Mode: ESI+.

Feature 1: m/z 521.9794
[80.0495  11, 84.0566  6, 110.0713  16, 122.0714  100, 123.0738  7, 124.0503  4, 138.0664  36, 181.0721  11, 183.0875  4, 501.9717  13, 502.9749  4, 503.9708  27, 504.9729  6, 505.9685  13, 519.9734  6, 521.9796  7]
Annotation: Formula only (level 4): C17H9BrFN7O7, [M+H]+. Elutes at 314 s.
Peak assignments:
m/z 503.9708 C17H8BrFN7O6+ (H2O lost)
m/z 80.0495 C5H6N+

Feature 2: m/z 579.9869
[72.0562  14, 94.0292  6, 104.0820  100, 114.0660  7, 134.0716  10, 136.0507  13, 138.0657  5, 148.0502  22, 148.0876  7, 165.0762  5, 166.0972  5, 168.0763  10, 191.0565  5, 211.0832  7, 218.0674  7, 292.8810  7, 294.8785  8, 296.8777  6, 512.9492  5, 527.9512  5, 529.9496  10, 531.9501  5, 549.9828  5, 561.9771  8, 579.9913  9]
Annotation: C20H13BrFKN9O4+ fits the precursor and fragments; [M+K]+ of C20H13BrFN9O4. Structure not assigned. Elutes at 339 s.
Peak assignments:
m/z 579.9913 C20H13BrFKN9O4+ (precursor)
m/z 561.9771 C20H11BrFKN9O3+ (H2O lost)
m/z 148.0502 C7H6N3O+
m/z 138.0657 C6H8N3O+
m/z 136.0507 C6H6N3O+
m/z 114.0660 C4H8N3O+

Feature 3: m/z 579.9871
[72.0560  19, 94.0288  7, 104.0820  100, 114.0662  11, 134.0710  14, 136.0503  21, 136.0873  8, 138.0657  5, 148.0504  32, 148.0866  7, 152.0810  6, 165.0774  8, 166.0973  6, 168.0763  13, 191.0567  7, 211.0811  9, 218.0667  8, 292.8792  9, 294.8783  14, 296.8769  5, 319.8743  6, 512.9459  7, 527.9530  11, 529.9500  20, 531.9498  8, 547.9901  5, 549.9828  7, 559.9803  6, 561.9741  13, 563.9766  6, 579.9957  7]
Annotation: Precursor ion composition C19H12BrFN7O9+; no structure assigned. Elutes at 341 s.
Peak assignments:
m/z 561.9741 C19H10BrFN7O8+ (H2O lost)
m/z 559.9803 C19H11BrN7O9+ (HF lost)
m/z 148.0504 C7H6N3O+
m/z 136.0503 C6H6N3O+
m/z 134.0710 C7H8N3+
m/z 94.0288 C5H4NO+

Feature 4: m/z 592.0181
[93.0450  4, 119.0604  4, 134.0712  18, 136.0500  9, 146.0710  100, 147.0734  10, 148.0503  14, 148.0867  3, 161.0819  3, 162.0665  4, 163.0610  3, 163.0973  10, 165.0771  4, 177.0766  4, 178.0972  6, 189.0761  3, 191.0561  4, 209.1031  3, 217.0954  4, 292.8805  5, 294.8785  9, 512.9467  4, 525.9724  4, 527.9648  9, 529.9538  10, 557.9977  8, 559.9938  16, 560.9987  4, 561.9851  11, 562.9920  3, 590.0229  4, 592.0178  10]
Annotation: Formula only (level 4): ion C17H12F2N7O13S+; adduct uncertain. Elutes at 376 s.
Peak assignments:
m/z 592.0178 C17H12F2N7O13S+ (precursor)
m/z 561.9851 C16H8F2N6O13S+•
m/z 559.9938 C16H8F2N7O12S+ (CH4O lost)
m/z 557.9977 C16H9FN7O13S+ (CH3F lost)
m/z 177.0766 C8H9N4O+
m/z 148.0503 C7H6N3O+
m/z 146.0710 C8H8N3+
m/z 136.0500 C6H6N3O+
m/z 134.0712 C7H8N3+

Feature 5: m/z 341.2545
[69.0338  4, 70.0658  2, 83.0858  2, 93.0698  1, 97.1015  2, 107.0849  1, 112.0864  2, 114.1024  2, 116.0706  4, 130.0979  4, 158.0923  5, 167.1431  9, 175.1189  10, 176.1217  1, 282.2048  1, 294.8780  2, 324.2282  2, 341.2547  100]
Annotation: [M+H]+ of FA 11:1 amide of arginine, C17H32N4O3. Confidence 0.92. Elutes at 410 s.
Peak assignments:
m/z 341.2547 C17H33N4O3+ (precursor)
m/z 324.2282 C17H30N3O3+ (NH3 lost)
m/z 282.2048 C14H26N4O2+•
m/z 175.1189 C6H15N4O2+ (C11H18O lost)
m/z 167.1431 C11H19O+ (C6H14N4O2 lost)
m/z 158.0923 C6H12N3O2+ (C11H21NO lost)
m/z 130.0979 C5H12N3O+
m/z 116.0706 C5H10NO2+
m/z 114.1024 C5H12N3+
m/z 112.0864 C5H10N3+
m/z 107.0849 C8H11+
m/z 97.1015 C7H13+
m/z 93.0698 C7H9+
m/z 83.0858 C6H11+
m/z 70.0658 C4H8N+
m/z 69.0338 C4H5O+

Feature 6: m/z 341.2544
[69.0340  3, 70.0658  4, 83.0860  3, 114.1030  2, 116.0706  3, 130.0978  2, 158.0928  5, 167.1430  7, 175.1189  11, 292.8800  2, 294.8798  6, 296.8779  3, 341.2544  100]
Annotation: [M+H]+ of FA 11:1 amide of arginine, C17H32N4O3. Confidence 0.92. Elutes at 413 s.
Peak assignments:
m/z 341.2544 C17H33N4O3+ (precursor)
m/z 175.1189 C6H15N4O2+ (C11H18O lost)
m/z 167.1430 C11H19O+ (C6H14N4O2 lost)
m/z 158.0928 C6H12N3O2+ (C11H21NO lost)
m/z 130.0978 C5H12N3O+
m/z 116.0706 C5H10NO2+
m/z 114.1030 C5H12N3+
m/z 83.0860 C6H11+
m/z 70.0658 C4H8N+
m/z 69.0340 C4H5O+

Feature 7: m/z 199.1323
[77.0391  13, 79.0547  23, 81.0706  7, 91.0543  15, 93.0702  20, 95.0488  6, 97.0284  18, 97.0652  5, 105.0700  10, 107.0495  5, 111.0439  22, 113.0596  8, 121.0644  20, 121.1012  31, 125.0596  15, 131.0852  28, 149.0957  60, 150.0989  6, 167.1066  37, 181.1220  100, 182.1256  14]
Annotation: Composition C11H19O3+; not identified further. Confidence 1.00. Elutes at 507 s.
Peak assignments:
m/z 181.1220 C11H17O2+ (H2O lost)
m/z 167.1066 C10H15O2+ (CH4O lost)
m/z 149.0957 C10H13O+ (CH6O2 lost)
m/z 131.0852 C10H11+ (CH8O3 lost)
m/z 125.0596 C7H9O2+ (C4H10O lost)
m/z 121.1012 C9H13+ (C2H6O3 lost)
m/z 121.0644 C8H9O+ (C3H10O2 lost)
m/z 113.0596 C6H9O2+ (C5H10O lost)
m/z 111.0439 C6H7O2+ (C5H12O lost)
m/z 107.0495 C7H7O+ (C4H12O2 lost)
m/z 105.0700 C8H9+ (C3H10O3 lost)
m/z 97.0652 C6H9O+ (C5H10O2 lost)
m/z 97.0284 C5H5O2+ (C6H14O lost)
m/z 95.0488 C6H7O+ (C5H12O2 lost)
m/z 93.0702 C7H9+ (C4H10O3 lost)
m/z 91.0543 C7H7+ (C4H12O3 lost)
m/z 81.0706 C6H9+ (C5H10O3 lost)
m/z 79.0547 C6H7+ (C5H12O3 lost)
m/z 77.0391 C6H5+ (C5H14O3 lost)

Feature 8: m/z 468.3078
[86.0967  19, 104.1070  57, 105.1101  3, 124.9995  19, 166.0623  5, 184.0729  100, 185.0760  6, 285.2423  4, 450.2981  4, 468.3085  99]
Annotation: Lipid: LPC 14:0 (C22H46NO7P, [M+H]+). The spectrum gives chain length, not branching or attachment site. Elutes at 519 s.
Peak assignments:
m/z 468.3085 C22H47NO7P+ (precursor)
m/z 450.2981 C22H45NO6P+ (H2O lost)
m/z 285.2423 C17H33O3+ (C5H14NO4P lost)
m/z 184.0729 C5H15NO4P+
m/z 166.0623 C5H13NO3P+
m/z 124.9995 C2H6O4P+
m/z 104.1070 C5H14NO+
m/z 86.0967 C5H12N+

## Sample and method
Sample origin: Aplysina (sponge)
This injection: setting: Florida Keys; material: frozen sponge tissue; extract: dichloromethane-methanol (1:1); method: C18 reversed phase, positive ESI, Bruker ImpactII Qq-TOF
Project: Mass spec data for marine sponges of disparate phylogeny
